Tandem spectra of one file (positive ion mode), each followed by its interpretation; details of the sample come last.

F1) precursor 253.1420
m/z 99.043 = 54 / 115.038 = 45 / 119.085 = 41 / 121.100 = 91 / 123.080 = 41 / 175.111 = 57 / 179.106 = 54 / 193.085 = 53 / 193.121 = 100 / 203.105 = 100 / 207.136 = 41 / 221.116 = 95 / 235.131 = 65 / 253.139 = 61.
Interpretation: Unassigned. RT 7.0 min.

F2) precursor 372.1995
m/z 217.121 = 29 / 245.115 = 30 (C15H17O3+) / 259.132 = 27 (C16H19O3+) / 263.125 = 31 / 277.141 = 46 (C16H21O4+) / 295.116 = 42 (C15H19O6+) / 295.154 = 36 / 305.136 = 54 (C17H21O5+) / 305.173 = 36 / 323.110 = 48 / 323.147 = 100 (C17H23O6+) / 337.163 = 60 (C18H25O6+) / 355.135 = 31 / 355.173 = 50 (C18H27O7+).
Interpretation: Likely formula C18H26O7 ([M+NH4]+, ion C18H30NO7+). Likely class: Prenol lipids. Confidence 0.96. RT 6.9 min.

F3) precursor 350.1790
m/z 81.069 = 6 (C6H9+) / 87.044 = 2 / 109.064 = 11 (C7H9O+) / 115.038 = 29 (C5H7O3+) / 115.075 = 2 / 137.059 = 100 (C8H9O2+) / 141.090 = 7 (C8H13O2+) / 169.085 = 30 (C9H13O3+) / 187.096 = 11 (C9H15O4+) / 201.111 = 39 (C10H17O4+) / 315.157 = 3 / 318.135 = 2 / 318.200 = 3 / 333.168 = 4.
Interpretation: Likely formula C15H24O8 ([M+NH4]+, ion C15H28NO8+). Confidence 0.97. RT 7.3 min.
Possible structures for C15H24O8 [M+NH4]+ (probability): 13% COC(=O)C(C(=O)OC)C(CC(C)C)C(C(=O)OC)C(=O)OC; 87% something else

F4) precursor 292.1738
m/z 95.085 = 8 (C7H11+) / 107.085 = 5 (C8H11+) / 115.075 = 10 (C6H11O2+) / 123.080 = 19 (C8H11O+) / 151.074 = 100 (C9H11O2+) / 155.106 = 8 (C9H15O2+) / 165.090 = 5 (C10H13O2+) / 183.101 = 49 (C10H15O3+) / 193.085 = 8 (C11H13O3+) / 211.095 = 13 (C11H15O4+) / 215.126 = 20 (C11H19O4+) / 225.111 = 7 (C12H17O4+) / 243.121 = 39 (C12H19O5+) / 261.132 = 30 (C12H21O6+).
Interpretation: Likely formula C13H22O6 ([M+NH4]+, ion C13H26NO6+). Confidence 0.97. RT 7.4 min.

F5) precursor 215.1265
m/z 67.054 = 8 / 81.069 = 5 (C6H9+) / 91.054 = 16 (C7H7+) / 105.069 = 7 (C8H9+) / 107.085 = 11 (C8H11+) / 109.101 = 24 (C8H13+) / 123.116 = 6 (C9H15+) / 133.100 = 100 (C10H13+) / 143.085 = 5 / 151.111 = 59 (C10H15O+) / 161.095 = 22 / 179.106 = 11 / 197.116 = 8 / 215.126 = 98 (C11H19O4+ precursor).
Interpretation: C11H18O4, [M+H]+: 2-Undecenedioic acid or an isomer (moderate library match). O=C(O)C=CCCCCCCCC(=O)O. RT 7.2 min.

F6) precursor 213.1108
m/z 79.054 = 7 (C6H7+) / 83.049 = 8 (C5H7O+) / 93.069 = 13 (C7H9+) / 95.085 = 10 (C7H11+) / 97.064 = 8 (C6H9O+) / 107.085 = 14 (C8H11+) / 111.043 = 10 (C6H7O2+) / 121.100 = 36 (C9H13+) / 131.085 = 8 (C10H11+) / 139.111 = 40 (C9H15O+) / 149.095 = 27 (C10H13O+) / 167.106 = 100 (C10H15O2+) / 195.100 = 13 (C11H15O3+) / 213.110 = 14 (C11H17O4+ precursor).
Interpretation: Level 3: related to the [M+H-H2O]+ ion of Sebacic acid, O=C(O)CCCCCCCCC(=O)O, with +CO (+27.9949 Da). That gives C11H17O4+. The scaffold is a hypothesis. RT 7.5 min.

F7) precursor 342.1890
m/z 90.054 = 30 / 105.069 = 34 (C8H9+) / 151.074 = 15 (C9H11O2+) / 163.074 = 18 (C10H11O2+) / 165.090 = 22 (C10H13O2+) / 187.110 = 18 (C13H15O+) / 205.122 = 17 (C13H17O2+) / 215.106 = 19 (C14H15O2+) / 233.116 = 20 (C14H17O3+) / 247.131 = 37 (C15H19O3+) / 275.126 = 52 (C16H19O4+) / 293.136 = 100 (C16H21O5+) / 307.153 = 32 (C17H23O5+) / 325.163 = 39 (C17H25O6+).
Interpretation: Composition C17H28NO6+; not identified further. Confidence 1.00. RT 6.9 min.

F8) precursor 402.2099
m/z 72.089 = 53 / 83.049 = 40 (C5H7O+) / 113.059 = 100 (C6H9O2+) / 195.100 = 40 (C11H15O3+) / 247.131 = 46 / 255.120 = 81 (C13H19O5+) / 275.126 = 63 (C16H19O4+) / 293.136 = 46 (C16H21O5+) / 307.152 = 60 (C17H23O5+) / 317.173 = 45 / 325.163 = 39 (C17H25O6+) / 335.146 = 72 (C18H23O6+) / 353.158 = 73 (C18H25O7+) / 367.173 = 51 (C19H27O7+).
Interpretation: Likely formula C19H28O8 ([M+NH4]+, ion C19H32NO8+). Confidence 0.96. RT 7.3 min.

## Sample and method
Source given for the study: environmental samples
This injection: method: laboratory 30; extract: PPL solid-phase extraction; material: marine dissolved organic matter, PPL extract
Dataset: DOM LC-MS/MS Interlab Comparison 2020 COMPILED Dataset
